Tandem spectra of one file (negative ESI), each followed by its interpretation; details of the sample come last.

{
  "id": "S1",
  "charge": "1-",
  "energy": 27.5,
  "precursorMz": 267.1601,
  "ions": {"223.171": [1000, "C14H23O2- loss of CO2"],"267.160": [661, "C15H23O4- precursor"],"205.160": [194, "C14H21O- loss of CH2O3"],"224.174": 35,"71.014": 26,"189.129": 26,"252.042": 19,"121.029": 17,"59.014": 15,"221.156": 10}
}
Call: Likely formula C15H24O4 ([M-H]-, ion C15H23O4-).

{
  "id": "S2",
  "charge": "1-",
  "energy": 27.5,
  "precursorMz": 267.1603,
  "ions": {"267.160": [1000, "C15H23O4- precursor"],"249.150": [716, "C15H21O3- loss of H2O"],"223.171": [320, "C14H23O2- loss of CO2"],"205.160": [50, "C14H21O- loss of CH2O3"],"142.027": 37,"250.153": 35,"110.037": 28,"239.165": 24,"59.014": 17,"99.009": 17}
}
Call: Likely formula C15H24O4 ([M-H]-, ion C15H23O4-).

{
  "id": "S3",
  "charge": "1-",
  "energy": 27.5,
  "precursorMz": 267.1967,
  "ions": {"223.207": [1000, "C15H27O- loss of CO2"],"267.196": [346, "C16H27O3- precursor"],"71.050": [106, "C4H7O-"],"224.210": 46,"69.035": [44, "C4H5O-"],"221.191": 28,"59.014": 22,"55.019": 19,"71.014": 19,"121.030": 16}
}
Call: The ion is C16H27O3-.

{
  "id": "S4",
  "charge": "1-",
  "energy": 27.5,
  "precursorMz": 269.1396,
  "ions": {"269.139": [1000, "C14H21O5- precursor"],"155.108": [421, "C9H15O2-"],"225.150": [173, "C13H21O3- loss of CO2"],"181.087": [144, "C10H13O3- loss of C4H8O2"],"165.128": [99, "C11H17O-"],"207.139": [97, "C13H19O2- loss of CH2O3"],"57.035": [88, "C3H5O-"],"137.097": [61, "C9H13O-"],"181.160": [55, "C12H21O- loss of C2O4"],"251.129": [42, "C14H19O4- loss of H2O"]}
}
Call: The ion is C14H21O5-.

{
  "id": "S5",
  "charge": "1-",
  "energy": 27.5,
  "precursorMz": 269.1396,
  "ions": {"269.140": [1000, "C14H21O5- precursor"],"59.014": [947, "C2H3O2-"],"209.118": [597, "C12H17O3- loss of C2H4O2"],"207.139": [208, "C13H19O2- loss of CH2O3"],"99.045": [176, "C5H7O2-"],"251.129": [144, "C14H19O4- loss of H2O"],"165.129": [119, "C11H17O-"],"225.149": [118, "C13H21O3- loss of CO2"],"57.035": [53, "C3H5O-"],"109.066": 23}
}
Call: The ion is C14H21O5-.

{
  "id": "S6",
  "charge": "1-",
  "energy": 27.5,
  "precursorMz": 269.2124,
  "ions": {"269.212": [1000, "C16H29O3- precursor"],"241.181": [69, "C14H25O3- loss of C2H4"],"225.186": [40, "C14H25O2- loss of C2H4O"],"186.956": 35,"251.202": [18, "C16H27O2- loss of H2O"],"227.166": [16, "C13H23O3- loss of C3H6"],"69.964": 9,"251.166": 9,"223.207": [8, "C15H27O- loss of CH2O2"],"267.198": 8}
}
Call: The ion is C16H29O3-.

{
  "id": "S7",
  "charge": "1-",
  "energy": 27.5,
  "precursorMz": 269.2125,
  "ions": {"269.212": [1000, "C16H29O3- precursor"],"111.082": [147, "C7H11O-"],"241.181": [105, "C14H25O3- loss of C2H4"],"225.186": [52, "C14H25O2- loss of C2H4O"],"83.050": [29, "C5H7O-"],"186.956": 22,"251.203": [19, "C16H27O2- loss of H2O"],"57.034": [17, "C3H5O-"],"141.092": [17, "C8H13O2-"],"223.207": [14, "C15H27O- loss of CH2O2"]}
}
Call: The ion is C16H29O3-.

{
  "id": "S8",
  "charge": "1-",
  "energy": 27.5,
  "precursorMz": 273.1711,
  "ions": {"213.150": [1000, "C12H21O3- loss of C2H4O2"],"273.171": [807, "C14H25O5- precursor"],"211.171": [364, "C13H23O2- loss of CH2O3"],"59.014": [343, "C2H3O2-"],"255.160": [122, "C14H23O4- loss of H2O"],"193.160": [77, "C13H21O- loss of CH4O4"],"214.153": 42,"195.139": 16,"212.174": 16}
}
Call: The ion is C14H25O5-.

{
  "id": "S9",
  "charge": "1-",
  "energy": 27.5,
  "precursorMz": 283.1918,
  "ions": {"239.202": [1000, "C15H27O2- loss of CO2"],"283.192": [467, "C16H27O4- precursor"],"221.191": [300, "C15H25O- loss of CH2O3"],"240.205": 66,"265.182": 27,"69.896": 25,"222.195": 23,"59.014": 22}
}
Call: The ion is C16H27O4-. Likely class: Fatty Acyls.

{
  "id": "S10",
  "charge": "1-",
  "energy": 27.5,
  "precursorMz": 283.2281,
  "ions": {"283.228": [1000, "C17H31O3- precursor"],"223.207": [13, "C15H27O- loss of C2H4O2"],"57.034": [10, "C3H5O-"],"59.014": [10, "C2H3O2-"],"239.239": [10, "C16H31O- loss of CO2"],"201.026": 7}
}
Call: The ion is C17H31O3-.

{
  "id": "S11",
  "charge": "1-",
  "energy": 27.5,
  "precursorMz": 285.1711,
  "ions": {"241.181": [1000, "C14H25O3- loss of CO2"],"285.172": [119, "C15H25O5- precursor"],"59.014": [75, "C2H3O2-"],"242.185": 55,"267.197": 37,"83.050": 33,"257.176": 31,"223.170": 30,"78.959": 29,"239.201": 27}
}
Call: The ion is C15H25O5-.

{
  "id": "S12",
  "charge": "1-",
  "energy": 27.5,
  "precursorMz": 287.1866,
  "ions": {"287.186": [1000, "C15H27O5- precursor"],"207.176": [331, "C14H23O- loss of CH4O4"],"251.165": [250, "C15H23O3- loss of 2 H2O"],"269.175": 210,"269.139": 102,"225.150": [82, "C13H21O3- loss of C2H6O2"],"97.066": [68, "C6H9O-"],"111.082": [58, "C7H11O-"],"57.035": [47, "C3H5O-"],"173.082": [44, "C8H13O4-"]}
}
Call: The ion is C15H27O5-. Likely class: Fatty Acyls.

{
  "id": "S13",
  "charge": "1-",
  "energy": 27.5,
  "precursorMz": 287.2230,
  "ions": {"287.223": [1000, "C16H31O4- precursor"],"269.212": [27, "C16H29O3- loss of H2O"],"127.113": [26, "C8H15O-"],"241.217": [18, "C15H29O2- loss of CH2O2"],"285.208": 17,"113.097": [16, "C7H13O-"],"143.108": [11, "C8H15O2-"],"125.097": [8, "C8H13O-"],"239.202": [8, "C15H27O2- loss of CH4O2"],"141.129": [7, "C9H17O-"]}
}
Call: The ion is C16H31O4-. Likely class: Fatty Acyls.

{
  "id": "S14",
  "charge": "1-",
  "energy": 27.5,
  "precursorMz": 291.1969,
  "ions": {"291.197": [1000, "C18H27O3- precursor"],"185.118": [107, "C10H17O3-"],"121.102": [106, "C9H13-"],"125.097": [58, "C8H13O-"],"111.082": [39, "C7H11O-"],"197.119": [25, "C11H17O3- loss of C7H10"],"121.030": [18, "C7H5O2-"],"273.186": [17, "C18H25O2- loss of H2O"],"97.066": [16, "C6H9O-"],"247.207": [15, "C17H27O- loss of CO2"]}
}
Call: The ion is C18H27O3-. Likely class: Fatty Acyls.

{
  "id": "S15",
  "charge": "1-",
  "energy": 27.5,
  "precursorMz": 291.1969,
  "ions": {"291.197": [1000, "C18H27O3- precursor"],"185.118": [170, "C10H17O3-"],"121.102": [121, "C9H13-"],"125.097": [75, "C8H13O-"],"273.186": [61, "C18H25O2- loss of H2O"],"171.103": [41, "C9H15O3-"],"197.118": [39, "C11H17O3- loss of C7H10"],"119.087": [37, "C9H11-"],"247.207": [28, "C17H27O- loss of CO2"],"57.035": [23, "C3H5O-"]}
}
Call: The ion is C18H27O3-. Likely class: Fatty Acyls.

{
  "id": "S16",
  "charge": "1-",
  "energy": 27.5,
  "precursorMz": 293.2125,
  "ions": {"293.212": [1000, "C18H29O3- precursor"],"113.097": [128, "C7H13O-"],"275.201": 56,"185.118": [43, "C10H17O3-"],"171.103": [42, "C9H15O3-"],"57.035": [36, "C3H5O-"],"221.155": [26, "C14H21O2- loss of C4H8O"],"59.014": [23, "C2H3O2-"],"139.113": [18, "C9H15O-"],"149.097": [18, "C10H13O-"]}
}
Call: The ion is C18H29O3-. Likely class: Fatty Acyls.

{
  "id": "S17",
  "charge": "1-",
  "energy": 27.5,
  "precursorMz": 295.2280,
  "ions": {"295.228": [1000, "C18H31O3- precursor"],"195.139": [192, "C12H19O2-"],"277.217": [184, "C18H29O2- loss of H2O"],"113.098": [23, "C7H13O-"],"59.014": [20, "C2H3O2-"],"278.219": 17,"179.144": [10, "C12H19O-"],"196.142": 9,"181.123": 7,"177.129": 6}
}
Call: The ion is C18H31O3-. Likely class: Fatty Acyls.

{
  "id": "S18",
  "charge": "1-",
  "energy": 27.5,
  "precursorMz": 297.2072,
  "ions": {"297.207": [1000, "C17H29O4- precursor"],"235.207": [354, "C16H27O- loss of CH2O3"],"279.197": [209, "C17H27O3- loss of H2O"],"253.218": [102, "C16H29O2- loss of CO2"],"59.014": [94, "C2H3O2-"],"61.988": 37,"57.035": [33, "C3H5O-"],"282.053": 26,"71.014": [23, "C3H3O2-"],"236.210": 18}
}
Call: The ion is C17H29O4-.

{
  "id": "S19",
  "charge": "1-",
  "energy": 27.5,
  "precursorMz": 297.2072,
  "ions": {"297.207": [1000, "C17H29O4- precursor"],"235.207": [317, "C16H27O- loss of CH2O3"],"253.217": [194, "C16H29O2- loss of CO2"],"279.197": [142, "C17H27O3- loss of H2O"],"149.010": 25,"59.014": [21, "C2H3O2-"],"236.210": 19,"251.202": [16, "C16H27O2- loss of CH2O2"],"197.028": 13,"264.985": 13}
}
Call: The ion is C17H29O4-.

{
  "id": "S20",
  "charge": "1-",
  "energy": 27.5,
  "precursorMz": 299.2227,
  "ions": {"125.097": [1000, "C8H13O-"],"299.222": [294, "C17H31O4- precursor"],"59.014": [163, "C2H3O2-"],"217.003": 150,"97.066": [136, "C6H9O-"],"123.081": [86, "C8H11O-"],"284.032": 71,"57.034": [54, "C3H5O-"],"237.222": [47, "C16H29O- loss of CH2O3"],"174.992": 42}
}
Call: The ion is C17H31O4-.

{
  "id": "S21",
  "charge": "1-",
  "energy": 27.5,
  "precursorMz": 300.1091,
  "ions": {"138.056": [1000, "C7H8NO2-"],"123.033": 96,"300.109": [67, "C13H18NO7- precursor"],"138.028": 37,"137.025": 30,"139.060": 27,"59.014": 24,"93.035": 23,"94.038": 18,"180.066": 18}
}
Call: The ion is C13H18NO7-.

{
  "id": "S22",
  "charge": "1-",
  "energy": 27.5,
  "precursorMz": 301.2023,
  "ions": {"301.202": [1000, "C16H29O5- precursor"],"221.191": [292, "C15H25O- loss of CH4O4"],"265.181": [222, "C16H25O3- loss of 2 H2O"],"283.191": [176, "C16H27O4- loss of H2O"],"57.035": [32, "C3H5O-"],"257.212": [26, "C15H29O3- loss of CO2"],"59.014": [25, "C2H3O2-"],"239.203": [24, "C15H27O2- loss of CH2O3"],"222.194": 20,"83.050": [16, "C5H7O-"]}
}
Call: The ion is C16H29O5-. Likely class: Fatty Acyls.

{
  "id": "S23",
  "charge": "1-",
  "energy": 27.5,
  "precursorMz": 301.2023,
  "ions": {"301.202": [1000, "C16H29O5- precursor"],"241.181": [993, "C14H25O3- loss of C2H4O2"],"59.014": [408, "C2H3O2-"],"239.202": [374, "C15H27O2- loss of CH2O3"],"283.192": [164, "C16H27O4- loss of H2O"],"221.191": [78, "C15H25O- loss of CH4O4"],"242.184": 55,"240.205": 25,"98.102": 11}
}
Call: The ion is C16H29O5-. Likely class: Fatty Acyls.

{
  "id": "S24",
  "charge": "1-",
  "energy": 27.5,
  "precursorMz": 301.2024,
  "ions": {"301.202": [1000, "C16H29O5- precursor"],"255.197": [359, "C15H27O3- loss of CH2O2"],"239.202": [231, "C15H27O2- loss of CH2O3"],"221.191": [64, "C15H25O- loss of CH4O4"],"283.192": [36, "C16H27O4- loss of H2O"],"256.201": 27,"240.206": 18,"237.185": 15,"211.207": 11,"209.191": 9}
}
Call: The ion is C16H29O5-. Likely class: Fatty Acyls.

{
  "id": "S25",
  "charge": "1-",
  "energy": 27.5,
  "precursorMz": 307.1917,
  "ions": {"289.181": [1000, "C18H25O3- loss of H2O"],"307.191": [150, "C18H27O4- precursor"],"109.066": [148, "C7H9O-"],"135.045": [112, "C8H7O2-"],"290.184": 93,"179.035": [91, "C9H7O4-"],"59.014": [86, "C2H3O2-"],"111.045": [72, "C6H7O2-"],"245.191": [68, "C17H25O- loss of CH2O3"],"71.050": [44, "C4H7O-"]}
}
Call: The ion is C18H27O4-.

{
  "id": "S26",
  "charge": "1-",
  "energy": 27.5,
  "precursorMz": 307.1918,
  "ions": {"289.181": [1000, "C18H25O3- loss of H2O"],"307.192": [614, "C18H27O4- precursor"],"245.191": [494, "C17H25O- loss of CH2O3"],"209.118": [314, "C12H17O3- loss of C6H10O"],"185.118": [233, "C10H17O3-"],"125.097": [198, "C8H13O-"],"191.144": [177, "C13H19O-"],"163.113": [176, "C11H15O-"],"137.097": [132, "C9H13O-"],"179.035": [111, "C9H7O4-"]}
}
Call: The ion is C18H27O4-.

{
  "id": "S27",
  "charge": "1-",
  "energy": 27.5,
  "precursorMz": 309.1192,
  "ions": {"309.119": [1000, "C12H21O9- precursor"],"59.014": [741, "C2H3O2-"],"71.014": [385, "C3H3O2-"],"89.025": [363, "C3H5O3-"],"101.025": [241, "C4H5O3-"],"119.035": [188, "C4H7O4-"],"113.025": [147, "C5H5O3-"],"147.066": [98, "C6H11O4-"],"85.030": [88, "C4H5O2-"],"58.006": 37}
}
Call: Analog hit: Trehalose | OCC1OC(OC2OC(CO)C(O)C(O)C2O)C(O)C(O)C1O | [M-H]- | delta -31.9898 | -O2. That gives C12H22O9 ([M-H]-). Likely change: two oxygens fewer.

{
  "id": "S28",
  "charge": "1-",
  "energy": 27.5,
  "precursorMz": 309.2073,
  "ions": {"171.103": [1000, "C9H15O3-"],"309.207": [669, "C18H29O4- precursor"],"137.097": [427, "C9H13O-"],"291.197": [405, "C18H27O3- loss of H2O"],"185.119": [297, "C10H17O3-"],"119.087": [271, "C9H11-"],"213.113": [121, "C11H17O4- loss of C7H12"],"273.186": [114, "C18H25O2- loss of 2 H2O"],"125.097": [105, "C8H13O-"],"201.113": [73, "C10H17O4-"]}
}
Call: The ion is C18H29O4-. Likely class: Fatty Acyls.

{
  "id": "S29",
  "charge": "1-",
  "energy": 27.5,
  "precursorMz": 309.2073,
  "ions": {"291.197": [1000, "C18H27O3- loss of H2O"],"211.134": [620, "C12H19O3- loss of C6H10O"],"309.207": [168, "C18H29O4- precursor"],"185.118": [99, "C10H17O3-"],"121.103": [95, "C9H13-"],"125.097": [83, "C8H13O-"],"171.103": [65, "C9H15O3-"],"292.200": 62,"249.186": 39,"137.097": 37}
}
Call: The ion is C18H29O4-. Likely class: Fatty Acyls.

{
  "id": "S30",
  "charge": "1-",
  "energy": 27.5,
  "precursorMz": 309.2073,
  "ions": {"185.118": [1000, "C10H17O3-"],"171.103": [959, "C9H15O3-"],"155.108": [607, "C9H15O2-"],"309.207": [570, "C18H29O4- precursor"],"291.197": [501, "C18H27O3- loss of H2O"],"209.154": [420, "C13H21O2-"],"151.077": [222, "C9H11O2-"],"281.212": [202, "C17H29O3- loss of CO"],"125.097": [186, "C8H13O-"],"152.084": [175, "C9H12O2-•"]}
}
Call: The ion is C18H29O4-.

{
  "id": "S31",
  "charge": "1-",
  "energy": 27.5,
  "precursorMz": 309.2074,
  "ions": {"309.207": [1000, "C18H29O4- precursor"],"209.155": [767, "C13H21O2-"],"97.030": [623, "C5H5O2-"],"152.084": [498, "C9H12O2-•"],"171.103": [456, "C9H15O3-"],"151.077": [381, "C9H11O2-"],"151.040": [310, "C8H7O3-"],"291.196": 302,"137.097": [260, "C9H13O-"],"265.181": [154, "C16H25O3- loss of C2H4O"]}
}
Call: The ion is C18H29O4-.

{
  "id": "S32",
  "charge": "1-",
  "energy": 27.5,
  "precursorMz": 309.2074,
  "ions": {"291.197": [1000, "C18H27O3- loss of H2O"],"309.207": [923, "C18H29O4- precursor"],"97.030": [272, "C5H5O2-"],"171.103": [167, "C9H15O3-"],"195.139": [119, "C12H19O2-"],"221.155": [99, "C14H21O2- loss of C4H8O2"],"247.207": [90, "C17H27O- loss of CH2O3"],"292.199": 83,"69.035": [80, "C4H5O-"],"223.133": 77}
}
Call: The ion is C18H29O4-.

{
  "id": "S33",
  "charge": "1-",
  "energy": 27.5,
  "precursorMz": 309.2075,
  "ions": {"171.103": [1000, "C9H15O3-"],"309.207": [373, "C18H29O4- precursor"],"291.197": [369, "C18H27O3- loss of H2O"],"137.097": [285, "C9H13O-"],"185.118": [250, "C10H17O3-"],"119.087": [144, "C9H11-"],"273.187": [84, "C18H25O2- loss of 2 H2O"],"213.113": [83, "C11H17O4- loss of C7H12"],"125.097": [73, "C8H13O-"],"183.103": [69, "C10H15O3-"]}
}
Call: The ion is C18H29O4-. Likely class: Fatty Acyls.

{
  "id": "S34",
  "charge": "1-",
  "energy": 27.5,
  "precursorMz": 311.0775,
  "ions": {"137.025": [1000, "C7H5O3-"],"93.035": [553, "C6H5O-"],"163.040": [504, "C9H7O3-"],"119.050": [286, "C8H7O-"],"221.045": [78, "C11H9O5- loss of C3H6O3"],"173.046": [76, "C7H9O5-"],"59.014": [68, "C2H3O2-"],"109.030": [45, "C6H5O2-"],"71.014": 35,"135.045": 32}
}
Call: Likely formula C14H16O8 ([M-H]-, ion C14H15O8-).
Ranked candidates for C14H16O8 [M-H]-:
  O=C(OC1CC(O)(C(=O)O)CC(O)C1O)c1ccc(O)cc1, p=27%
  O=C(C=Cc1ccco1)OC1(C(=O)O)CC(O)C(O)C(O)C1, p=5%
  something else, p=68%

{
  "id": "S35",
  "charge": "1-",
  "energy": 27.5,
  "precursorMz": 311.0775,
  "ions": {"163.040": [1000, "C9H7O3-"],"119.050": [569, "C8H7O-"],"164.044": 41,"59.014": 34,"71.014": 25,"73.029": 24,"93.035": 23,"173.046": 20,"120.054": 19,"87.009": 18}
}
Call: Likely formula C14H16O8 ([M-H]-, ion C14H15O8-). Likely class: Cinnamic acids and derivatives.

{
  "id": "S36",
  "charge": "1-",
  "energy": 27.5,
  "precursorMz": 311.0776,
  "ions": {"137.025": [1000, "C7H5O3-"],"93.035": [373, "C6H5O-"],"173.046": [103, "C7H9O5-"],"59.014": [87, "C2H3O2-"],"191.056": [66, "C7H11O6-"],"138.028": 30,"311.077": [25, "C14H15O8- precursor"],"111.045": 22,"155.036": 21,"70.049": 20}
}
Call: Likely formula C14H16O8 ([M-H]-, ion C14H15O8-).
Ranked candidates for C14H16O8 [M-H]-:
  O=C(OC1CC(O)(C(=O)O)CC(O)C1O)c1ccc(O)cc1, p=28%
  O=C(C=Cc1ccco1)OC1(C(=O)O)CC(O)C(O)C(O)C1, p=5%
  something else, p=67%

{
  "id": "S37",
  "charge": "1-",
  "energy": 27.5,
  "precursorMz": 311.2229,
  "ions": {"311.223": [1000, "C18H31O4- precursor"],"249.222": [344, "C17H29O- loss of CH2O3"],"267.233": [179, "C17H31O2- loss of CO2"],"293.213": [166, "C18H29O3- loss of H2O"],"59.014": [57, "C2H3O2-"],"250.226": 32,"183.013": 31,"197.028": 24,"296.032": 19,"57.034": [16, "C3H5O-"]}
}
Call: The ion is C18H31O4-. Likely class: Fatty Acyls.

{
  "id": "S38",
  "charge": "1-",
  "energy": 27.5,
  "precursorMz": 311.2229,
  "ions": {"267.233": [1000, "C17H31O2- loss of CO2"],"311.223": [482, "C18H31O4- precursor"],"249.222": [275, "C17H29O- loss of CH2O3"],"268.236": 78,"293.212": 26,"183.012": 24,"250.225": 23,"59.013": 18,"197.028": 10}
}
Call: The ion is C18H31O4-. Likely class: Fatty Acyls.

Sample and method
Organism listed for the study: Ilex latifolia
Acquired on: Q Exactive
Study: Reference metabolome of Ilex latifolia, several tissues, redundant spectra removed
